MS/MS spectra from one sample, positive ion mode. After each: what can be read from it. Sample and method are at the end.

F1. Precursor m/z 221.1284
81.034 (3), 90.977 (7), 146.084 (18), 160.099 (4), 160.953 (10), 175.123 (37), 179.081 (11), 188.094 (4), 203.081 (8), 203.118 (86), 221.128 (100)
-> C12H17N2O2+; most likely C12H16N2O2 as [M+H]+. No structure assigned. Estimated probability 0.73. tR 108 s.
Peak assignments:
221.128 C12H17N2O2+ (precursor)
203.118 C12H15N2O+ (loss of H2O)
179.081 C9H11N2O2+ (loss of C3H6)
175.123 C11H15N2+ (loss of CH2O2)
146.084 C9H10N2+•

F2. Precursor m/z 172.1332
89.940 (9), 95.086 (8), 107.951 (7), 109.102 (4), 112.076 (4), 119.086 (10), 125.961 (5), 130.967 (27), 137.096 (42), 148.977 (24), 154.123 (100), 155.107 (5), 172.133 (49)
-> Level 3: C9H17NO2 | [M+H]+ | gabapentin or isomer | NCC1(CC(=O)O)CCCCC1. (Organic acids and derivatives > Carboxylic acids and derivatives). tR 108 s.
Peak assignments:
172.133 C9H18NO2+ (precursor)
155.107 C9H15O2+ (loss of NH3)
154.123 C9H16NO+ (loss of H2O)
137.096 C9H13O+ (loss of H2O + NH3)
119.086 C9H11+ (loss of 2 H2O + NH3)
109.102 C8H13+ (loss of CH5NO2)
95.086 C7H11+ (loss of C2H7NO2)

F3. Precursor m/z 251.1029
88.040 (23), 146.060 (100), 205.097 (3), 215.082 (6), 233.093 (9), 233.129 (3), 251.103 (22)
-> C12H15N2O4+; most likely C12H14N2O4 as [M+H]+. No structure assigned. Estimated probability 0.80. tR 90 s.
Ranked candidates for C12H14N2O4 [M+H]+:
COC(=O)C(N)CC1(O)C(=O)Nc2ccccc21 (in silico): 0.10
none of these: 0.90
Peak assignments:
251.103 C12H15N2O4+ (precursor)
233.093 C12H13N2O3+ (loss of H2O)
215.082 C12H11N2O2+ (loss of 2 H2O)
146.060 C9H8NO+
88.040 C3H6NO2+

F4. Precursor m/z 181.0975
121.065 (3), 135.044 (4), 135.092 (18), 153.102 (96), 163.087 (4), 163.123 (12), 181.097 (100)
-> Composition C9H13N2O2+; not identified further. Estimated probability 1.00. tR 104 s.
Peak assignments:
181.097 C9H13N2O2+ (precursor)
163.087 C9H11N2O+ (loss of H2O)
153.102 C8H13N2O+ (loss of CO)
135.092 C8H11N2+ (loss of CH2O2)

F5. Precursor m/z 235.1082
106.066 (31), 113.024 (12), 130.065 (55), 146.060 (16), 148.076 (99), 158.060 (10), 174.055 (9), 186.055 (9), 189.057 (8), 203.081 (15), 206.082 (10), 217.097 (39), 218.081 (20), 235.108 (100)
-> Composition C12H15N2O3+; not identified further. Estimated probability 0.99. tR 106 s.
Peak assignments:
235.108 C12H15N2O3+ (precursor)
218.081 C12H12NO3+ (loss of NH3)
217.097 C12H13N2O2+ (loss of H2O)
206.082 C11H12NO3+ (loss of CH3N)
203.081 C11H11N2O2+ (loss of CH4O)
186.055 C11H8NO2+ (loss of CH7NO)
174.055 C10H8NO2+ (loss of C2H7NO)
158.060 C10H8NO+ (loss of C2H7NO2)
148.076 C9H10NO+ (loss of C3H5NO2)
146.060 C9H8NO+ (loss of C3H7NO2)
130.065 C9H8N+
113.024 C5H5O3+
106.066 C7H8N+

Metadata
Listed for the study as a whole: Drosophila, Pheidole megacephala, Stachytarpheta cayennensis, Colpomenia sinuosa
Instrument: Q Exactive
Method: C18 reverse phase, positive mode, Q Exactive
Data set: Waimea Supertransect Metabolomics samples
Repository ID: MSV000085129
